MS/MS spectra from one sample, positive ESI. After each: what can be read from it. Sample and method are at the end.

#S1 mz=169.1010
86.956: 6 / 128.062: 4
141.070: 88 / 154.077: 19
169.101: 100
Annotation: Composition C13H13+; not identified further. Retention 4.0 min.
Assigned peaks: 141.070 C11H9+ | 154.077 C12H10+• | 169.101 precursor

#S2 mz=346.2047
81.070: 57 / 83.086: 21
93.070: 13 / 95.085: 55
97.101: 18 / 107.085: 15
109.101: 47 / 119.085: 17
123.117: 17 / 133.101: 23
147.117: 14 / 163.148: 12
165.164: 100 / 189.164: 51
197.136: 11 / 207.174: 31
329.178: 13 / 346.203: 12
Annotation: Composition C17H32NO4S+; not identified further. Retention 4.2 min.
Assigned peaks: 81.070 C6H9+ | 83.086 C6H11+ | 93.070 C7H9+ | 95.085 C7H11+ | 97.101 C7H13+ | 107.085 C8H11+ | 109.101 C8H13+ | 119.085 C9H11+ | 123.117 C9H15+ | 133.101 C10H13+ | 147.117 C11H15+ | 163.148 C12H19+ | 165.164 C12H21+ | 189.164 C14H21+ | 197.136 C12H21S+ | 207.174 C14H23O+ | 329.178 C17H29O4S+ | 346.203 precursor

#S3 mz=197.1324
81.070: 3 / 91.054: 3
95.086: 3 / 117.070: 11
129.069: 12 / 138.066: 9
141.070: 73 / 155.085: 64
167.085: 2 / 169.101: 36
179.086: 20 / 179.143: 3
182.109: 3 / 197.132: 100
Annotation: Composition C15H17+; not identified further. Retention 4.2 min.
Assigned peaks: 117.070 C9H9+ | 129.069 C10H9+ | 141.070 C11H9+ | 155.085 C12H11+ | 169.101 C13H13+ | 197.132 precursor

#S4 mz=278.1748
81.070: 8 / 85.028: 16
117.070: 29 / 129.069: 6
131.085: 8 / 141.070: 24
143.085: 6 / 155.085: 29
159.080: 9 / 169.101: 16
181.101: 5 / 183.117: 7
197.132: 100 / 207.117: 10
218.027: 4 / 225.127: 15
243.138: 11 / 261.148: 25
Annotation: C16H24NO3+; most likely C16H20O3 as [M+NH4]+. No structure assigned. Retention 4.2 min.
Assigned peaks: 81.070 C6H9+ | 85.028 C4H5O2+ | 117.070 C9H9+ | 129.069 C10H9+ | 131.085 C10H11+ | 141.070 C11H9+ | 143.085 C11H11+ | 159.080 C11H11O+ | 169.101 C13H13+ | 181.101 C14H13+ | 183.117 C14H15+ | 197.132 C15H17+ | 207.117 C16H15+ | 225.127 C16H17O+ | 243.138 C16H19O2+ | 261.148 C16H21O3+

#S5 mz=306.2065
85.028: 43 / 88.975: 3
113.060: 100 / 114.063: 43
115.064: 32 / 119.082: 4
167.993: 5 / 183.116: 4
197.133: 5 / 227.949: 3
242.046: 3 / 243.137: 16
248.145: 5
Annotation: Composition C18H28NO3+; not identified further. Retention 4.2 min.
Assigned peaks: 85.028 C4H5O2+ | 113.060 C6H9O2+ | 197.133 C15H17+ | 243.137 C16H19O2+

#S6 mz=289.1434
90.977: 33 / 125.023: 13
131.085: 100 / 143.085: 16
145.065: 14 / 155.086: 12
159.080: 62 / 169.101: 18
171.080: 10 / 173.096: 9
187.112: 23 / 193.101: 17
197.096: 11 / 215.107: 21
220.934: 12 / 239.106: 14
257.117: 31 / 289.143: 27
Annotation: Composition C17H21O4+; not identified further. Retention 4.3 min.
Assigned peaks: 125.023 C6H5O3+ | 131.085 C10H11+ | 143.085 C11H11+ | 145.065 C10H9O+ | 155.086 C12H11+ | 159.080 C11H11O+ | 169.101 C13H13+ | 171.080 C12H11O+ | 173.096 C12H13O+ | 187.112 C13H15O+ | 193.101 C15H13+ | 197.096 C14H13O+ | 215.107 C14H15O2+ | 239.106 C16H15O2+ | 257.117 C16H17O3+ | 289.143 precursor

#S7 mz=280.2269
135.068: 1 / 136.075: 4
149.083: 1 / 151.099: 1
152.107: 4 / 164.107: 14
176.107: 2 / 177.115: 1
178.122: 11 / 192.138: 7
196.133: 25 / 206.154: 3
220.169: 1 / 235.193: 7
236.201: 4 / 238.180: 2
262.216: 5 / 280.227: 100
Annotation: C17H30NO2+; most likely C17H29NO2 as [M+H]+. No structure assigned. Retention 4.3 min.
Assigned peaks: 136.075 C8H10NO+ | 152.107 C9H14NO+ | 164.107 C10H14NO+ | 178.122 C11H16NO+ | 192.138 C12H18NO+ | 196.133 C11H18NO2+ | 206.154 C13H20NO+ | 220.169 C14H22NO+ | 235.193 C15H25NO+• | 236.201 C15H26NO+ | 238.180 C14H24NO2+ | 262.216 C17H28NO+ | 280.227 precursor

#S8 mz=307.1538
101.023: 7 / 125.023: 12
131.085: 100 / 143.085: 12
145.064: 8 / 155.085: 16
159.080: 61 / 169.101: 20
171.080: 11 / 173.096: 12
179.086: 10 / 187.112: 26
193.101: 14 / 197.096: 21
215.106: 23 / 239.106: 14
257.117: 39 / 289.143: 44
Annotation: Composition C17H23O5+; not identified further. Retention 4.3 min.
Assigned peaks: 101.023 C4H5O3+ | 125.023 C6H5O3+ | 131.085 C10H11+ | 143.085 C11H11+ | 145.064 C10H9O+ | 155.085 C12H11+ | 159.080 C11H11O+ | 169.101 C13H13+ | 171.080 C12H11O+ | 173.096 C12H13O+ | 179.086 C14H11+ | 187.112 C13H15O+ | 193.101 C15H13+ | 197.096 C14H13O+ | 215.106 C14H15O2+ | 239.106 C16H15O2+ | 257.117 C16H17O3+ | 289.143 C17H21O4+

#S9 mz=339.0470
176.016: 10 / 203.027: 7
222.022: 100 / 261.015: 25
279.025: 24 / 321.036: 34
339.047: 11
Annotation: C14H15N2O4S2+; most likely C14H14N2O4S2 as [M+H]+. No structure assigned. Retention 4.3 min.
Possible structures for C14H14N2O4S2 [M+H]+ (probability): COC(=O)C(CS)NC(=O)c1csc(-c2ccccc2O)n1 (in silico): 13% | something else: 87%
Assigned peaks: 176.016 C9H6NOS+ | 203.027 C10H7N2OS+ | 222.022 C10H8NO3S+ | 261.015 C12H9N2OS2+ | 279.025 C12H11N2O2S2+ | 321.036 C14H13N2O3S2+ | 339.047 precursor

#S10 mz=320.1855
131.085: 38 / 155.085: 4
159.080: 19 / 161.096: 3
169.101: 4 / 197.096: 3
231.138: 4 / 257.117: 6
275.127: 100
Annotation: Ion formula probably C18H26NO4+. Retention 4.3 min.
Assigned peaks: 131.085 C10H11+ | 155.085 C12H11+ | 159.080 C11H11O+ | 231.138 C15H19O2+ | 257.117 C16H17O3+ | 275.127 C16H19O4+

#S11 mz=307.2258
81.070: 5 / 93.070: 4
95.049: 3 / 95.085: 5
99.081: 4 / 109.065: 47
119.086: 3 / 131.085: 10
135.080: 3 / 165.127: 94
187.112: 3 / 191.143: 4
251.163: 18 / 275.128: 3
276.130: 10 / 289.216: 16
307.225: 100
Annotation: Composition C19H31O3+; not identified further. Retention 4.3 min.
Assigned peaks: 81.070 C6H9+ | 93.070 C7H9+ | 95.085 C7H11+ | 99.081 C6H11O+ | 109.065 C7H9O+ | 131.085 C10H11+ | 165.127 C11H17O+ | 251.163 C15H23O3+ | 289.216 C19H29O2+ | 307.225 precursor

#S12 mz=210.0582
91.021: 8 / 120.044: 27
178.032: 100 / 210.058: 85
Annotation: C10H12NO2S+; most likely C10H11NO2S as [M+H]+. No structure assigned. Retention 4.4 min.
Possible structures for C10H11NO2S [M+H]+ (probability): COC1CSC(c2ccccc2O)=N1 (in silico): 15% | Aerugine, OCC1CSC(c2ccccc2O)=N1: 9% | something else: 76%
Assigned peaks: 91.021 C3H7OS+ | 120.044 C7H6NO+ | 178.032 C9H8NOS+ | 210.058 precursor

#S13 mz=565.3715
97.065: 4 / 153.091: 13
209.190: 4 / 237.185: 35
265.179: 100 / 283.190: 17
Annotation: Composition C32H53O8+; not identified further. Retention 4.4 min.
Assigned peaks: 153.091 C9H13O2+ | 209.190 C14H25O+ | 237.185 C15H25O2+ | 265.179 C16H25O3+ | 283.190 C16H27O4+

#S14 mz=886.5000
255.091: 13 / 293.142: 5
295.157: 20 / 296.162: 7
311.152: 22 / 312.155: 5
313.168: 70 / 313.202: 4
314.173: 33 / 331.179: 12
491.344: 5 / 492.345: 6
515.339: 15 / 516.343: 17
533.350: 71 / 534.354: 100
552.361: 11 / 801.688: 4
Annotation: Unknown. Retention 4.4 min.

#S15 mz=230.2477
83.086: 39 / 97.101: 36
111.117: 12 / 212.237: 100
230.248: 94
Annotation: C14H32NO+; most likely C14H31NO as [M+H]+. No structure assigned. Retention 4.5 min.
Assigned peaks: 83.086 C6H11+ | 97.101 C7H13+ | 111.117 C8H15+ | 212.237 C14H30N+ | 230.248 precursor

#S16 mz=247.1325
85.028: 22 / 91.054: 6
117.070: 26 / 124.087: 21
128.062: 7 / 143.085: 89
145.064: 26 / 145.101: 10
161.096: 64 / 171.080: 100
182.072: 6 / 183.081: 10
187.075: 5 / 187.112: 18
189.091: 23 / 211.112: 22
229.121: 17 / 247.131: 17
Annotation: C15H19O3+; most likely C15H18O3 as [M+H]+. No structure assigned. Retention 4.5 min.
Possible structures for C15H18O3 [M+H]+ (probability): 4-phenylnonane-2,5,8-trione, CC(=O)CCC(=O)C(CC(C)=O)c1ccccc1: 10% | CC(=O)CCc1cccc2c1CC(CCC=O)O2: 7% | something else: 83%
Assigned peaks: 85.028 C4H5O2+ | 91.054 C7H7+ | 117.070 C9H9+ | 143.085 C11H11+ | 145.064 C10H9O+ | 145.101 C11H13+ | 161.096 C11H13O+ | 171.080 C12H11O+ | 183.081 C13H11O+ | 187.075 C12H11O2+ | 187.112 C13H15O+ | 189.091 C12H13O2+ | 211.112 C15H15O+ | 229.121 C15H17O2+ | 247.131 precursor

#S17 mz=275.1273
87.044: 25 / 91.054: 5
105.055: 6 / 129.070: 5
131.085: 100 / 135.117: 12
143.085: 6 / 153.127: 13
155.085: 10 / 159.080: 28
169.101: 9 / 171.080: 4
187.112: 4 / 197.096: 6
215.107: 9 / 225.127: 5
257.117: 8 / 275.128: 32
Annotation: Composition C16H19O4+; not identified further. Retention 4.6 min.
Assigned peaks: 87.044 C4H7O2+ | 91.054 C7H7+ | 105.055 C4H9O3+ | 129.070 C10H9+ | 131.085 C10H11+ | 135.117 C10H15+ | 143.085 C11H11+ | 155.085 C12H11+ | 159.080 C11H11O+ | 169.101 C13H13+ | 171.080 C12H11O+ | 187.112 C13H15O+ | 197.096 C14H13O+ | 215.107 C14H15O2+ | 257.117 C16H17O3+ | 275.128 precursor

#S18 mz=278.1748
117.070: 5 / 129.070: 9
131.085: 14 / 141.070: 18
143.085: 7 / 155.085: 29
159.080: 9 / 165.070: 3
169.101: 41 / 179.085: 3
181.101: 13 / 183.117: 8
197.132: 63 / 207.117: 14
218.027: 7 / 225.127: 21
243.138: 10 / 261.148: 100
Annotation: C16H24NO3+; most likely C16H20O3 as [M+NH4]+. No structure assigned. Retention 4.6 min.
Assigned peaks: 117.070 C9H9+ | 129.070 C10H9+ | 131.085 C10H11+ | 141.070 C11H9+ | 143.085 C11H11+ | 159.080 C11H11O+ | 169.101 C13H13+ | 181.101 C14H13+ | 183.117 C14H15+ | 197.132 C15H17+ | 207.117 C16H15+ | 225.127 C16H17O+ | 243.138 C16H19O2+ | 261.148 C16H21O3+

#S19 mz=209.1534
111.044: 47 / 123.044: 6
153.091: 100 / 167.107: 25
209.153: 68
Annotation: Composition C13H21O2+; not identified further. Retention 4.6 min.
Assigned peaks: 111.044 C6H7O2+ | 123.044 C7H7O2+ | 153.091 C9H13O2+ | 167.107 C10H15O2+ | 209.153 precursor

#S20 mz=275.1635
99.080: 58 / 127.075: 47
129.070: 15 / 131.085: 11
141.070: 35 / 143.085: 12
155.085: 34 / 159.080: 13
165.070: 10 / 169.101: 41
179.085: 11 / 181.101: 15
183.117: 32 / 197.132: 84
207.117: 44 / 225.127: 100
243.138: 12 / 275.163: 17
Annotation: Composition C17H23O3+; not identified further. Retention 4.6 min.
Assigned peaks: 99.080 C6H11O+ | 127.075 C7H11O2+ | 129.070 C10H9+ | 131.085 C10H11+ | 141.070 C11H9+ | 143.085 C11H11+ | 155.085 C12H11+ | 159.080 C11H11O+ | 169.101 C13H13+ | 179.085 C14H11+ | 181.101 C14H13+ | 183.117 C14H15+ | 197.132 C15H17+ | 207.117 C16H15+ | 225.127 C16H17O+ | 243.138 C16H19O2+ | 275.163 precursor

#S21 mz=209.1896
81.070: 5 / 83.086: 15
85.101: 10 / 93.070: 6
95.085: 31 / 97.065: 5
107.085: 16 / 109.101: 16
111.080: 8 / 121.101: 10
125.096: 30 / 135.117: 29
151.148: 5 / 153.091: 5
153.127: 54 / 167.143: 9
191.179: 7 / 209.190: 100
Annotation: Composition C14H25O+; not identified further. Retention 4.6 min.
Assigned peaks: 81.070 C6H9+ | 83.086 C6H11+ | 85.101 C6H13+ | 93.070 C7H9+ | 95.085 C7H11+ | 97.065 C6H9O+ | 107.085 C8H11+ | 109.101 C8H13+ | 111.080 C7H11O+ | 121.101 C9H13+ | 125.096 C8H13O+ | 135.117 C10H15+ | 151.148 C11H19+ | 153.127 C10H17O+ | 167.143 C11H19O+ | 191.179 C14H23+ | 209.190 precursor

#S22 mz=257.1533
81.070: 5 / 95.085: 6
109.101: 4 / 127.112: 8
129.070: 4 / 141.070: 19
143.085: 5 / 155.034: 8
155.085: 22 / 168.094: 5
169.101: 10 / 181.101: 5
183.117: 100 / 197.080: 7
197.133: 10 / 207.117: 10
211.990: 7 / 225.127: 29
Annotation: Composition C17H21O2+; not identified further. Retention 4.6 min.
Assigned peaks: 81.070 C6H9+ | 95.085 C7H11+ | 109.101 C8H13+ | 127.112 C8H15O+ | 129.070 C10H9+ | 141.070 C11H9+ | 143.085 C11H11+ | 155.085 C12H11+ | 169.101 C13H13+ | 181.101 C14H13+ | 183.117 C14H15+ | 197.133 C15H17+ | 207.117 C16H15+ | 225.127 C16H17O+

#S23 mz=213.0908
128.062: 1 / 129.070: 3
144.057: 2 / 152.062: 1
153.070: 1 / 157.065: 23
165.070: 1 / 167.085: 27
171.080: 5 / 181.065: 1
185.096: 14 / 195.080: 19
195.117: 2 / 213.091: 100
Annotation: Composition C14H13O2+; not identified further. Retention 4.7 min.
Assigned peaks: 129.070 C10H9+ | 153.070 C12H9+ | 157.065 C11H9O+ | 165.070 C13H9+ | 167.085 C13H11+ | 171.080 C12H11O+ | 181.065 C13H9O+ | 185.096 C13H13O+ | 195.080 C14H11O+ | 213.091 precursor

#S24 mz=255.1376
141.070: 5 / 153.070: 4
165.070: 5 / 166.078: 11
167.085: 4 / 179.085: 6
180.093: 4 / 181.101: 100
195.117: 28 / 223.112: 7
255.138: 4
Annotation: Composition C17H19O2+; not identified further. Retention 4.7 min.
Assigned peaks: 141.070 C11H9+ | 153.070 C12H9+ | 165.070 C13H9+ | 166.078 C13H10+• | 179.085 C14H11+ | 181.101 C14H13+ | 195.117 C15H15+ | 223.112 C16H15O+ | 255.138 precursor

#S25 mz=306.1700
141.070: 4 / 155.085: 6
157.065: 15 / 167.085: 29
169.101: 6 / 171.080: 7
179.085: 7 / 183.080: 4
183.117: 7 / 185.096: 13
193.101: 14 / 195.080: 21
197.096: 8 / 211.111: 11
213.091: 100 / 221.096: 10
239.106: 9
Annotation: Composition C17H24NO4+; not identified further. Retention 4.7 min.
Assigned peaks: 141.070 C11H9+ | 155.085 C12H11+ | 157.065 C11H9O+ | 167.085 C13H11+ | 169.101 C13H13+ | 171.080 C12H11O+ | 179.085 C14H11+ | 183.117 C14H15+ | 185.096 C13H13O+ | 193.101 C15H13+ | 195.080 C14H11O+ | 197.096 C14H13O+ | 211.111 C15H15O+ | 213.091 C14H13O2+ | 221.096 C16H13O+ | 239.106 C16H15O2+

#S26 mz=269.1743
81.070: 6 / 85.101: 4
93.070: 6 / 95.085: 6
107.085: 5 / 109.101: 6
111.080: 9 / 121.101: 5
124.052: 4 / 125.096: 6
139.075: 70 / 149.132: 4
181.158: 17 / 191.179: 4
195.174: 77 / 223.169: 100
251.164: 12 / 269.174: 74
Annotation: Composition C15H25O4+; not identified further. Retention 4.7 min.
Assigned peaks: 81.070 C6H9+ | 93.070 C7H9+ | 95.085 C7H11+ | 107.085 C8H11+ | 109.101 C8H13+ | 111.080 C7H11O+ | 121.101 C9H13+ | 125.096 C8H13O+ | 139.075 C8H11O2+ | 181.158 C12H21O+ | 195.174 C13H23O+ | 223.169 C14H23O2+ | 251.164 C15H23O3+ | 269.174 precursor

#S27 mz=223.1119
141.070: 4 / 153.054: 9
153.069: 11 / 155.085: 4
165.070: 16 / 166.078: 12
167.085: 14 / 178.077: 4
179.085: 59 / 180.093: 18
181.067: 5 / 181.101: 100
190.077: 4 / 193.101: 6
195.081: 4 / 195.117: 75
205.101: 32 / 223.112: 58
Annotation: Composition C16H15O+; not identified further. Retention 4.7 min.
Assigned peaks: 153.069 C12H9+ | 165.070 C13H9+ | 166.078 C13H10+• | 167.085 C13H11+ | 179.085 C14H11+ | 180.093 C14H12+• | 181.101 C14H13+ | 193.101 C15H13+ | 195.117 C15H15+ | 205.101 C16H13+ | 223.112 precursor

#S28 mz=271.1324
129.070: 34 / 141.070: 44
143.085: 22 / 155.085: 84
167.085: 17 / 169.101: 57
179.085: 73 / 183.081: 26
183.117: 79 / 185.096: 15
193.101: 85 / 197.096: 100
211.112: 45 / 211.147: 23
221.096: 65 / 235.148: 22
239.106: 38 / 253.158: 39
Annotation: Composition C17H19O3+; not identified further. Retention 4.7 min.
Assigned peaks: 129.070 C10H9+ | 141.070 C11H9+ | 143.085 C11H11+ | 155.085 C12H11+ | 167.085 C13H11+ | 169.101 C13H13+ | 179.085 C14H11+ | 183.081 C13H11O+ | 183.117 C14H15+ | 185.096 C13H13O+ | 193.101 C15H13+ | 197.096 C14H13O+ | 211.112 C15H15O+ | 221.096 C16H13O+ | 239.106 C16H15O2+

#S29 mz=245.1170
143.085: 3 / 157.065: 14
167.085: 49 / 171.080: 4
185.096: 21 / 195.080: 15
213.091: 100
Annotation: Composition C15H17O3+; not identified further. Retention 4.7 min.
Assigned peaks: 157.065 C11H9O+ | 167.085 C13H11+ | 185.096 C13H13O+ | 195.080 C14H11O+ | 213.091 C14H13O2+

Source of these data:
Organism: Pseudomonas
Instrument: Q Exactive
This injection: fraction: 10
Project: Fractions Pseudomonas
MassIVE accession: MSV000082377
